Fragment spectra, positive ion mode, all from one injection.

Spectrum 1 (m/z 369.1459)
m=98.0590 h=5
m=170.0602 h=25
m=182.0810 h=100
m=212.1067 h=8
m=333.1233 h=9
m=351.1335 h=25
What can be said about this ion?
Ion C20H21N2O5+, likely [M+H]+ of C20H20N2O5; structure open. Elutes at 5.3 min.
Peak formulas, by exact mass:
  98.0590 C5H8NO+
  170.0602 C11H8NO+
  182.0810 C9H12NO3+
  212.1067 C14H14NO+
  333.1233 C20H17N2O3+
  351.1335 C20H19N2O4+

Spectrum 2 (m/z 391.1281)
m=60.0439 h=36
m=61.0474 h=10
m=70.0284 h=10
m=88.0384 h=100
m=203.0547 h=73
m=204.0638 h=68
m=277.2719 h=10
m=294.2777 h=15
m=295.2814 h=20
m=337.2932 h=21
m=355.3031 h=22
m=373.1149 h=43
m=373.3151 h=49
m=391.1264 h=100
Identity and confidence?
Ion C20H20N2NaO5+, likely [M+Na]+ of C20H20N2O5; structure open. This ion alone may not settle the call. Elutes at 5.3 min.
Peak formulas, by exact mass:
  60.0439 C2H6NO+
  70.0284 C3H4NO+
  88.0384 C3H6NO2+
  203.0547 C9H10NNaO3+•
  373.1149 C20H18N2NaO4+
  391.1264 C20H20N2NaO5+ precursor

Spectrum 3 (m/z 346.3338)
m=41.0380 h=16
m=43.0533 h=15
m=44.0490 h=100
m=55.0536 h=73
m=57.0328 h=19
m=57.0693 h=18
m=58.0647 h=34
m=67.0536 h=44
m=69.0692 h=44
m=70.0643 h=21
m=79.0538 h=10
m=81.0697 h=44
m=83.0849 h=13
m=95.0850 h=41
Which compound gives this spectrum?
Ion C20H44NO3+, likely [M+H]+ of C20H43NO3; structure open. Elutes at 5.3 min.
Peak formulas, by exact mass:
  41.0380 C3H5+
  43.0533 C3H7+
  44.0490 C2H6N+
  55.0536 C4H7+
  57.0328 C3H5O+
  57.0693 C4H9+
  58.0647 C3H8N+
  67.0536 C5H7+
  69.0692 C5H9+
  70.0643 C4H8N+
  79.0538 C6H7+
  81.0697 C6H9+
  83.0849 C6H11+
  95.0850 C7H11+

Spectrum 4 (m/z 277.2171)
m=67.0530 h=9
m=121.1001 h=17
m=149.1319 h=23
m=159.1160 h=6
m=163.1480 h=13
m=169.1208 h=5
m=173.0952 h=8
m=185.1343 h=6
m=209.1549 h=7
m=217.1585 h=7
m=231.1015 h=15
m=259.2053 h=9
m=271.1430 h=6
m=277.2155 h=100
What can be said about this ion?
Composition C18H29O2+; not identified further. Elutes at 5.4 min.
Peak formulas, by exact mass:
  67.0530 C5H7+
  121.1001 C9H13+
  149.1319 C11H17+
  159.1160 C12H15+
  163.1480 C12H19+
  169.1208 C10H17O2+
  217.1585 C15H21O+
  259.2053 C18H27O+
  277.2155 C18H29O2+ precursor

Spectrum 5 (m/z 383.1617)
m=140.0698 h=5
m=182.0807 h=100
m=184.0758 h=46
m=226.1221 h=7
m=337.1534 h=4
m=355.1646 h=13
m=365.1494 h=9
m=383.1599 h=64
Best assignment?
Ion C21H23N2O5+; neutral C21H22N2O5, RDBE 12; structure open. Elutes at 5.4 min.
Peak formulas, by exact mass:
  140.0698 C7H10NO2+
  182.0807 C9H12NO3+
  184.0758 C12H10NO+
  226.1221 C15H16NO+
  337.1534 C20H21N2O3+
  355.1646 C20H23N2O4+
  365.1494 C21H21N2O4+
  383.1599 C21H23N2O5+ precursor

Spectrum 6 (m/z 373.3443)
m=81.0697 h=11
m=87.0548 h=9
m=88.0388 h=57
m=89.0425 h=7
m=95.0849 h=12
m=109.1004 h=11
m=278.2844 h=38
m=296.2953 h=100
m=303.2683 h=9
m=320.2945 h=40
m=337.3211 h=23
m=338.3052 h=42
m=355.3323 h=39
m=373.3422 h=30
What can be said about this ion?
Ion C21H45N2O3+, likely [M+H]+ of C21H44N2O3; structure open. Likely class: Fatty Acyls. Elutes at 5.5 min.
Peak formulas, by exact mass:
  81.0697 C6H9+
  87.0548 C3H7N2O+
  88.0388 C3H6NO2+
  95.0849 C7H11+
  109.1004 C8H13+
  278.2844 C19H36N+
  296.2953 C19H38NO+
  320.2945 C21H38NO+
  337.3211 C21H41N2O+
  338.3052 C21H40NO2+
  355.3323 C21H43N2O2+
  373.3422 C21H45N2O3+ precursor

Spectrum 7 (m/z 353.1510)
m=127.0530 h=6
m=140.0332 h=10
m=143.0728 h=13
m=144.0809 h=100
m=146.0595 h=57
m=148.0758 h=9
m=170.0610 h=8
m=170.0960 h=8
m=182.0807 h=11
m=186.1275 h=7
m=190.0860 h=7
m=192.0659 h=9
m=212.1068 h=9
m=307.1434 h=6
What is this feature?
Ion C20H21N2O4+, likely [M+H]+ of C20H20N2O4; structure open. Elutes at 5.5 min.
Peak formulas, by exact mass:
  127.0530 C10H7+
  140.0332 C6H6NO3+
  143.0728 C10H9N+•
  144.0809 C10H10N+
  146.0595 C9H8NO+
  148.0758 C9H10NO+
  170.0960 C12H12N+
  182.0807 C9H12NO3+
  186.1275 C13H16N+
  190.0860 C11H12NO2+
  192.0659 C10H10NO3+
  212.1068 C14H14NO+
  307.1434 C19H19N2O2+

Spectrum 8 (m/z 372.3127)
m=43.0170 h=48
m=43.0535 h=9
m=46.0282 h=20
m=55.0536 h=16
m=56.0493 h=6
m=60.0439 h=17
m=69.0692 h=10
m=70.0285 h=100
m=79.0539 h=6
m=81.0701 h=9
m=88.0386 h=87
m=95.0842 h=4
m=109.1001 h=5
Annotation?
Composition C21H42NO4+; not identified further. Elutes at 5.6 min.
Peak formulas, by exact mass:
  43.0170 C2H3O+
  43.0535 C3H7+
  46.0282 CH4NO+
  55.0536 C4H7+
  56.0493 C3H6N+
  60.0439 C2H6NO+
  69.0692 C5H9+
  70.0285 C3H4NO+
  79.0539 C6H7+
  81.0701 C6H9+
  88.0386 C3H6NO2+
  95.0842 C7H11+
  109.1001 C8H13+

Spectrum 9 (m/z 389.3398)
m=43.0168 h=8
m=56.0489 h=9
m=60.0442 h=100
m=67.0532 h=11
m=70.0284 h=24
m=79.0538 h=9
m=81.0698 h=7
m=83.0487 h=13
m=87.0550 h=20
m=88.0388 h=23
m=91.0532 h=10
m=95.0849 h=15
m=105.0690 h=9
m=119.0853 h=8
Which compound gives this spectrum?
Ion C21H45N2O4+, likely [M+H]+ of C21H44N2O4; structure open. Elutes at 5.7 min.
Peak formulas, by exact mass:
  43.0168 C2H3O+
  56.0489 C3H6N+
  60.0442 C2H6NO+
  67.0532 C5H7+
  70.0284 C3H4NO+
  79.0538 C6H7+
  81.0698 C6H9+
  83.0487 C5H7O+
  87.0550 C3H7N2O+
  88.0388 C3H6NO2+
  91.0532 C7H7+
  95.0849 C7H11+
  105.0690 C8H9+
  119.0853 C9H11+

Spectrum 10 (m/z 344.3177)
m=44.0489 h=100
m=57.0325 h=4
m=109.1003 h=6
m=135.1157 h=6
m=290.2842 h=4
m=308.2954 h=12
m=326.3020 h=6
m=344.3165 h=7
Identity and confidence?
Ion C20H42NO3+, likely [M+H]+ of C20H41NO3; structure open. Elutes at 5.7 min.
Peak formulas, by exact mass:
  44.0489 C2H6N+
  57.0325 C3H5O+
  109.1003 C8H13+
  135.1157 C10H15+
  290.2842 C20H36N+
  308.2954 C20H38NO+
  344.3165 C20H42NO3+ precursor
Structure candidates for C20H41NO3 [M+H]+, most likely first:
  12-hydroxy-N-(2-hydroxyethyl)octadecanamide, CCCCCCC(O)CCCCCCCCCCC(=O)NCCO: 0.18
  CCCCCCCCCCCCCCCCNC(C(=O)O)C(C)O: 0.11
  2-aminoethyl 12-hydroxyoctadecanoate, CCCCCCC(O)CCCCCCCCCCC(=O)OCCN: 0.04
  none of these: 0.67

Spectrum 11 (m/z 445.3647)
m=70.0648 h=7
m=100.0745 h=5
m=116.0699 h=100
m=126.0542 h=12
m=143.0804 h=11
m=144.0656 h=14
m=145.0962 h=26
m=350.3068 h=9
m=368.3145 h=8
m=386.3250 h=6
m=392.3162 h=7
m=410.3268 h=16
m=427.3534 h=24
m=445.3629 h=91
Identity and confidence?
Tentative composition C24H49N2O5+. Elutes at 5.7 min.
Peak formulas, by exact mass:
  70.0648 C4H8N+
  100.0745 C5H10NO+
  116.0699 C5H10NO2+
  126.0542 C6H8NO2+
  143.0804 C6H11N2O2+
  144.0656 C6H10NO3+
  145.0962 C6H13N2O2+
  350.3068 C22H40NO2+
  368.3145 C22H42NO3+
  386.3250 C22H44NO4+
  392.3162 C24H42NO3+
  410.3268 C24H44NO4+
  427.3534 C24H47N2O4+
  445.3629 C24H49N2O5+ precursor

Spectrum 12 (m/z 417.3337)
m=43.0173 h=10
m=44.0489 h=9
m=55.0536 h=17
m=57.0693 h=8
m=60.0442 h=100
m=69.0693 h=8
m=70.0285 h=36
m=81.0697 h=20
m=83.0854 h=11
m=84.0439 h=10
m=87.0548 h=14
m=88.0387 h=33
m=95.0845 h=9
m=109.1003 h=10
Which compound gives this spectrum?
Ion C22H45N2O5+, likely [M+H]+ of C22H44N2O5; structure open. Elutes at 6.0 min.
Peak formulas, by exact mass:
  43.0173 C2H3O+
  44.0489 C2H6N+
  55.0536 C4H7+
  57.0693 C4H9+
  60.0442 C2H6NO+
  69.0693 C5H9+
  70.0285 C3H4NO+
  81.0697 C6H9+
  83.0854 C6H11+
  84.0439 C4H6NO+
  87.0548 C3H7N2O+
  88.0387 C3H6NO2+
  95.0845 C7H11+
  109.1003 C8H13+
Structure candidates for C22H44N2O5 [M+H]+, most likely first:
  CCCCCCCCCCCCCCCC(O)C(CO)NC(=O)C(N)CC(=O)O (in silico): 0.12
  none of these: 0.88

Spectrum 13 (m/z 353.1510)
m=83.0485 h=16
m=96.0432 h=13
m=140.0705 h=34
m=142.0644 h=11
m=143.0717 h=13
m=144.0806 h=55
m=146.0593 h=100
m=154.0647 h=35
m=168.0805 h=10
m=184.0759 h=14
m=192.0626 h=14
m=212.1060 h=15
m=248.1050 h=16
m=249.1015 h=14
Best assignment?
Tentative composition C20H21N2O4+. Elutes at 6.1 min.
Peak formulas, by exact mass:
  83.0485 C5H7O+
  96.0432 C5H6NO+
  140.0705 C7H10NO2+
  142.0644 C10H8N+
  143.0717 C10H9N+•
  144.0806 C10H10N+
  146.0593 C9H8NO+
  154.0647 C11H8N+
  168.0805 C12H10N+
  184.0759 C12H10NO+
  212.1060 C14H14NO+
  248.1050 C17H14NO+
  249.1015 C16H13N2O+

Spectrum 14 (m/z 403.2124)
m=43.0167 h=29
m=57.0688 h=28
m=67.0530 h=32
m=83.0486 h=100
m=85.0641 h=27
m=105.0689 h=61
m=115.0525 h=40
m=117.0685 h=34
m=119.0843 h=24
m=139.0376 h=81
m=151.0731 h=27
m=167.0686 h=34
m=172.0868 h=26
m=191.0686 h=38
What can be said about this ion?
Citreoviridin, COc1cc(=O)oc(C=CC=CC=CC(C)=CC2(C)OC(C)C(C)(O)C2O)c1C or a close isomer (C23H30O6, [M+H]+). Elutes at 6.3 min.
Peak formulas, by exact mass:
  43.0167 C2H3O+
  57.0688 C4H9+
  67.0530 C5H7+
  83.0486 C5H7O+
  85.0641 C5H9O+
  105.0689 C8H9+
  117.0685 C9H9+
  119.0843 C9H11+
  139.0376 C7H7O3+
  172.0868 C12H12O+•
  191.0686 C11H11O3+
Structure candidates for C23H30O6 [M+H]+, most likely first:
  Citreoviridin, COc1cc(=O)oc(C=CC=CC=CC(C)=CC2(C)OC(C)C(C)(O)C2O)c1C: 0.48
  Citreoviridin 1b, COc1cc(C=CC=CC=CC(C)=CC2(C)OC(C)C(C)(O)C2O)oc(=O)c1C: 0.14
  COc1cc(=O)oc(C2(C)OC2C(C)=CC(C)=CC2(C)OC(C)C3(C)OC23)c1C: 0.06
  none of these: 0.32

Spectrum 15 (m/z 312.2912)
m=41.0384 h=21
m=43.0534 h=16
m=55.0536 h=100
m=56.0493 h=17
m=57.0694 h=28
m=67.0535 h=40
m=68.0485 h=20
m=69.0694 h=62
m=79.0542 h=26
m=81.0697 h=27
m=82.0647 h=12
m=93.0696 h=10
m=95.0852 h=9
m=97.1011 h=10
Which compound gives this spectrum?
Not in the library, but it fragments like SPB 18:1;O2 offset by +12.0000 = +C. 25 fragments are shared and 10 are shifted. Formula C19H37NO2, [M+H]+. The scaffold is a hypothesis. Elutes at 6.7 min.
Peak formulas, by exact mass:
  41.0384 C3H5+
  43.0534 C3H7+
  55.0536 C4H7+
  56.0493 C3H6N+
  57.0694 C4H9+
  67.0535 C5H7+
  68.0485 C4H6N+
  69.0694 C5H9+
  79.0542 C6H7+
  81.0697 C6H9+
  82.0647 C5H8N+
  93.0696 C7H9+
  95.0852 C7H11+
  97.1011 C7H13+

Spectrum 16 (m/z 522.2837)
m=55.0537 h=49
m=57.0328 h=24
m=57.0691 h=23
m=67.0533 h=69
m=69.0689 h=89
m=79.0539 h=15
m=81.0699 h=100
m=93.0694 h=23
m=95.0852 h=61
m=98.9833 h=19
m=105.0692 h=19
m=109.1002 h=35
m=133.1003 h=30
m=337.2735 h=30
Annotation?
Composition C24H45NO9P+; not identified further. Elutes at 6.7 min.
Peak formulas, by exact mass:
  55.0537 C4H7+
  57.0328 C3H5O+
  57.0691 C4H9+
  67.0533 C5H7+
  69.0689 C5H9+
  79.0539 C6H7+
  81.0699 C6H9+
  93.0694 C7H9+
  95.0852 C7H11+
  98.9833 H4O4P+
  105.0692 C8H9+
  109.1002 C8H13+
  133.1003 C10H13+
  337.2735 C21H37O3+

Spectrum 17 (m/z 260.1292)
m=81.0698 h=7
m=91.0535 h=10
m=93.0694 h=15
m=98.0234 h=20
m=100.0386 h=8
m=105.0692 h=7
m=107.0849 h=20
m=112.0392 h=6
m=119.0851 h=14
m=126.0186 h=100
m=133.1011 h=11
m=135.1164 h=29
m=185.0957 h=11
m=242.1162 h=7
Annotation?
Composition C15H18NO3+; not identified further. Elutes at 6.8 min.
Peak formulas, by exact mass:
  81.0698 C6H9+
  91.0535 C7H7+
  93.0694 C7H9+
  98.0234 C4H4NO2+
  100.0386 C4H6NO2+
  105.0692 C8H9+
  107.0849 C8H11+
  112.0392 C5H6NO2+
  119.0851 C9H11+
  126.0186 C5H4NO3+
  133.1011 C10H13+
  135.1164 C10H15+
  185.0957 C13H13O+
  242.1162 C15H16NO2+

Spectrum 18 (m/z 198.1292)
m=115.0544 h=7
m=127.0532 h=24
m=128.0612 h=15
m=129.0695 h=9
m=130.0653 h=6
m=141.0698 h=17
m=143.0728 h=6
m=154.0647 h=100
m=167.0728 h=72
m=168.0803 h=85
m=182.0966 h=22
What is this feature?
Composition C14H16N+; not identified further. Elutes at 7.1 min.
Peak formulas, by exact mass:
  115.0544 C9H7+
  127.0532 C10H7+
  128.0612 C10H8+•
  129.0695 C10H9+
  130.0653 C9H8N+
  141.0698 C11H9+
  154.0647 C11H8N+
  168.0803 C12H10N+
  182.0966 C13H12N+

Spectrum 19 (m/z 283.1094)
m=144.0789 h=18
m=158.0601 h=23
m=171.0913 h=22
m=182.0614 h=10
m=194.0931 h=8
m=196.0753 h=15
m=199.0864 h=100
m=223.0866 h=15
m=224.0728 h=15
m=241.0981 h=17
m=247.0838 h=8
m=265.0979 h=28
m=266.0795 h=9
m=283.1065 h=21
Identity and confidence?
Composition C16H15N2O3+; not identified further. Elutes at 7.2 min.
Peak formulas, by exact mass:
  158.0601 C10H8NO+
  171.0913 C11H11N2+
  196.0753 C13H10NO+
  199.0864 C12H11N2O+
  223.0866 C14H11N2O+
  241.0981 C14H13N2O2+
  265.0979 C16H13N2O2+
  266.0795 C16H12NO3+
  283.1065 C16H15N2O3+ precursor

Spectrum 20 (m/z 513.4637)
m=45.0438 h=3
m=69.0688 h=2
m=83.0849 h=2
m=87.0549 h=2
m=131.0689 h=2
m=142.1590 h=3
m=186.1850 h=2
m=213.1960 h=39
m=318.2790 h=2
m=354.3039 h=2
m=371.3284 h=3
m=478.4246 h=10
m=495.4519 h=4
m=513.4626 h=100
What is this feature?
Best formula C30H60N2O4 as [M+H]+; not identified further. Elutes at 7.4 min.
Peak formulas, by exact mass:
  69.0688 C5H9+
  83.0849 C6H11+
  87.0549 C3H7N2O+
  131.0689 C6H11O3+
  142.1590 C9H20N+
  186.1850 C11H24NO+
  213.1960 C12H25N2O+
  371.3284 C21H43N2O3+
  478.4246 C30H56NO3+
  495.4519 C30H59N2O3+
  513.4626 C30H61N2O4+ precursor

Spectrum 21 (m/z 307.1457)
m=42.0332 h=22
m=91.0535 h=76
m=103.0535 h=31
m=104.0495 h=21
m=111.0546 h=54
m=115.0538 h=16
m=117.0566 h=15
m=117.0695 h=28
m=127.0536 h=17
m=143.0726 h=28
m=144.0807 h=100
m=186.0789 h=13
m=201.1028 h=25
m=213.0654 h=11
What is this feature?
Ion C19H19N2O2+, likely [M+H]+ of C19H18N2O2; structure open. Elutes at 7.4 min.
Peak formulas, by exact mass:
  42.0332 C2H4N+
  91.0535 C7H7+
  103.0535 C8H7+
  104.0495 C7H6N+
  111.0546 C5H7N2O+
  115.0538 C9H7+
  117.0566 C8H7N+•
  117.0695 C9H9+
  127.0536 C10H7+
  143.0726 C10H9N+•
  144.0807 C10H10N+
  186.0789 C11H10N2O+•
  201.1028 C12H13N2O+
  213.0654 C12H9N2O2+
Structure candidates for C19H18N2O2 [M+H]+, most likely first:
  COc1nc(Cc2ccccc2)c(=O)[nH]c1Cc1ccccc1: 0.36
  Cn1c(Cc2ccccc2)c(O)nc(Cc2ccccc2)c1=O (in silico): 0.04
  none of these: 0.60

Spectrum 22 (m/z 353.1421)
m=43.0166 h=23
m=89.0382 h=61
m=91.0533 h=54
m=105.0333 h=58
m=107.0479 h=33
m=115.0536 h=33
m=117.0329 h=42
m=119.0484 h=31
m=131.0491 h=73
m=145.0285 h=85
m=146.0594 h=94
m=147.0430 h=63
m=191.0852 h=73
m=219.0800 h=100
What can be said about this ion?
Ion C21H21O5+, likely [M+H]+ of C21H20O5; structure open. Elutes at 7.6 min.
Peak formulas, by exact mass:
  43.0166 C2H3O+
  89.0382 C7H5+
  91.0533 C7H7+
  105.0333 C7H5O+
  107.0479 C7H7O+
  115.0536 C9H7+
  117.0329 C8H5O+
  119.0484 C8H7O+
  131.0491 C9H7O+
  145.0285 C9H5O2+
  147.0430 C9H7O2+
  191.0852 C15H11+
  219.0800 C16H11O+

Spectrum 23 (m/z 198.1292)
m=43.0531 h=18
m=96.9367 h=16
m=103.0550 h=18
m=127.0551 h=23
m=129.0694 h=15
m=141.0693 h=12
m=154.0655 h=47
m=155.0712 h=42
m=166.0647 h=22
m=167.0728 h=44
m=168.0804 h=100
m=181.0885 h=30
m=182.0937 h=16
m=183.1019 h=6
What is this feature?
Composition C14H16N+; not identified further. Elutes at 7.6 min.
Peak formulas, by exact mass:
  43.0531 C3H7+
  103.0550 C8H7+
  127.0551 C10H7+
  129.0694 C10H9+
  141.0693 C11H9+
  154.0655 C11H8N+
  168.0804 C12H10N+

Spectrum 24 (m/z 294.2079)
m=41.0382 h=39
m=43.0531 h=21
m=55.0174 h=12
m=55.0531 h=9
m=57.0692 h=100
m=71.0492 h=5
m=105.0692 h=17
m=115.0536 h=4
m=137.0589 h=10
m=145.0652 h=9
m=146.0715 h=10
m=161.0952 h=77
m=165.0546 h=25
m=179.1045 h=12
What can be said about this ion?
Composition C17H28NO3+; not identified further. Elutes at 7.7 min.
Peak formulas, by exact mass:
  41.0382 C3H5+
  43.0531 C3H7+
  55.0174 C3H3O+
  55.0531 C4H7+
  57.0692 C4H9+
  71.0492 C4H7O+
  105.0692 C8H9+
  115.0536 C9H7+
  137.0589 C8H9O2+
  145.0652 C10H9O+
  146.0715 C10H10O+•
  161.0952 C11H13O+
  165.0546 C9H9O3+

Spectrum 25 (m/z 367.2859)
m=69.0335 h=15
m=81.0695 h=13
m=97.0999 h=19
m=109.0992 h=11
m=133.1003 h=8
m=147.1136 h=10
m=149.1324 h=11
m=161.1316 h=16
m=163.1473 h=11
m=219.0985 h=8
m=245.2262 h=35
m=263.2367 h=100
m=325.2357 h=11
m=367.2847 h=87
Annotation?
Composition C22H39O4+; not identified further. Elutes at 8.1 min.
Peak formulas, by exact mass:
  69.0335 C4H5O+
  81.0695 C6H9+
  97.0999 C7H13+
  133.1003 C10H13+
  149.1324 C11H17+
  161.1316 C12H17+
  163.1473 C12H19+
  245.2262 C18H29+
  263.2367 C18H31O+
  325.2357 C19H33O4+
  367.2847 C22H39O4+ precursor

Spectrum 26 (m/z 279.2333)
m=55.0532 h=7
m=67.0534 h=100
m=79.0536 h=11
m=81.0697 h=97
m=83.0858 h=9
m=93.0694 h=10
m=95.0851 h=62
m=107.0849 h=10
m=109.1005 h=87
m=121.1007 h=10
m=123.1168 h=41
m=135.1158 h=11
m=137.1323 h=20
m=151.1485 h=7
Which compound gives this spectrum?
Composition C18H31O2+; not identified further. Likely class: Fatty Acyls. Elutes at 8.5 min.
Peak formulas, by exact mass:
  55.0532 C4H7+
  67.0534 C5H7+
  79.0536 C6H7+
  81.0697 C6H9+
  83.0858 C6H11+
  93.0694 C7H9+
  95.0851 C7H11+
  107.0849 C8H11+
  109.1005 C8H13+
  121.1007 C9H13+
  123.1168 C9H15+
  135.1158 C10H15+
  137.1323 C10H17+
  151.1485 C11H19+

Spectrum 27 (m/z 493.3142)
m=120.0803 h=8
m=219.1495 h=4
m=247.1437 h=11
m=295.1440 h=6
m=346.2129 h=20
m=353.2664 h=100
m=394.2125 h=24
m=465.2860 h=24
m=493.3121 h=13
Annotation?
No annotation. Elutes at 9.1 min.

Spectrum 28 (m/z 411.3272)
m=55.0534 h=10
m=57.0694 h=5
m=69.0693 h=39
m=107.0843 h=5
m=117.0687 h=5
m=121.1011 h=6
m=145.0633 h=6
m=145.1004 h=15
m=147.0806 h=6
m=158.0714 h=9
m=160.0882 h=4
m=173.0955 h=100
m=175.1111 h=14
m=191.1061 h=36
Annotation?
Ion C28H43O2+, likely [M+H]+ of C28H42O2; structure open. Likely class: Steroids and steroid derivatives. Elutes at 9.3 min.
Peak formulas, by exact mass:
  55.0534 C4H7+
  57.0694 C4H9+
  69.0693 C5H9+
  107.0843 C8H11+
  117.0687 C9H9+
  121.1011 C9H13+
  145.0633 C10H9O+
  145.1004 C11H13+
  147.0806 C10H11O+
  173.0955 C12H13O+
  175.1111 C12H15O+
  191.1061 C12H15O2+
Structure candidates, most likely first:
  CC(C)C(C)C=CC(C)C1CCC2C3=C(CCC21C)C1(C)CCC(O)CC1=CC3=O as [M+H]+: 0.38
  Ergosterol peroxide, CC(C)C(C)C=CC(C)C1CCC2C1(C)CCC1C23C=CC2(CC(O)CCC12C)OO3 as [M+H-H2O]+: 0.05
  none of these: 0.57

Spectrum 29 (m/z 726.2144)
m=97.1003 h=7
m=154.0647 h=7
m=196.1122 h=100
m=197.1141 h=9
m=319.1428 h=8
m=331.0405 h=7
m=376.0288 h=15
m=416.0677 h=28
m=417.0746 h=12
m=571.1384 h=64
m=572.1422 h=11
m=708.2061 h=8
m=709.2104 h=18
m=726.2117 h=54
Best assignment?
No annotation. Elutes at 9.5 min.

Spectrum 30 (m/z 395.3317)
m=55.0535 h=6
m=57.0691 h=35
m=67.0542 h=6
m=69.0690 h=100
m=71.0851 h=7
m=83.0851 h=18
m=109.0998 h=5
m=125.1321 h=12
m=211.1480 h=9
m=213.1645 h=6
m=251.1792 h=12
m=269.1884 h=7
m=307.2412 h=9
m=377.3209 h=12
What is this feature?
Composition C28H43O+; not identified further. Likely class: Steroids and steroid derivatives. Elutes at 9.6 min.
Peak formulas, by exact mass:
  55.0535 C4H7+
  57.0691 C4H9+
  67.0542 C5H7+
  69.0690 C5H9+
  71.0851 C5H11+
  83.0851 C6H11+
  109.0998 C8H13+
  125.1321 C9H17+
  211.1480 C16H19+
  213.1645 C16H21+
  251.1792 C19H23+
  269.1884 C19H25O+
  307.2412 C23H31+
  377.3209 C28H41+

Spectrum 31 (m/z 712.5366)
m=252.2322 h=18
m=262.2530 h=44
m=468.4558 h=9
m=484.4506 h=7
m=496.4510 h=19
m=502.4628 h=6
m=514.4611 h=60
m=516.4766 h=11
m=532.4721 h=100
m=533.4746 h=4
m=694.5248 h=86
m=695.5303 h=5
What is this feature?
Lipid HexCer 34:3;O3 (C40H73NO9, [M+H]+); chains and positions are not fixed. Elutes at 9.8 min.
Peak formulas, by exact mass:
  252.2322 C16H30NO+
  262.2530 C18H32N+
  468.4558 C33H58N+
  484.4506 C33H58NO+
  502.4628 C33H60NO2+
  514.4611 C34H60NO2+
  516.4766 C34H62NO2+
  532.4721 C34H62NO3+
  694.5248 C40H72NO8+

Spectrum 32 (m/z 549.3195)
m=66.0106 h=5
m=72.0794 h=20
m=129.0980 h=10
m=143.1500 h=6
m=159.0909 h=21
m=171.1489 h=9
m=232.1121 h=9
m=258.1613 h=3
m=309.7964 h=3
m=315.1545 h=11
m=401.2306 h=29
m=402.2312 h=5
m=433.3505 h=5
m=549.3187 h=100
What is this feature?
Not annotated. Elutes at 10.0 min.

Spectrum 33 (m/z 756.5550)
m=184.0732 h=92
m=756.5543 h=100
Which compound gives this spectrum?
Lipid: PC 34:3 (C42H78NO8P, [M+H]+). Elutes at 10.3 min.
Peak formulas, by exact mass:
  184.0732 C5H15NO4P+
  756.5543 C42H79NO8P+ precursor

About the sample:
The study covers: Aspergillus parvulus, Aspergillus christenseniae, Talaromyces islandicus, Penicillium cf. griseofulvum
Acquired on: 6545 Q-TOF LC/MS
Data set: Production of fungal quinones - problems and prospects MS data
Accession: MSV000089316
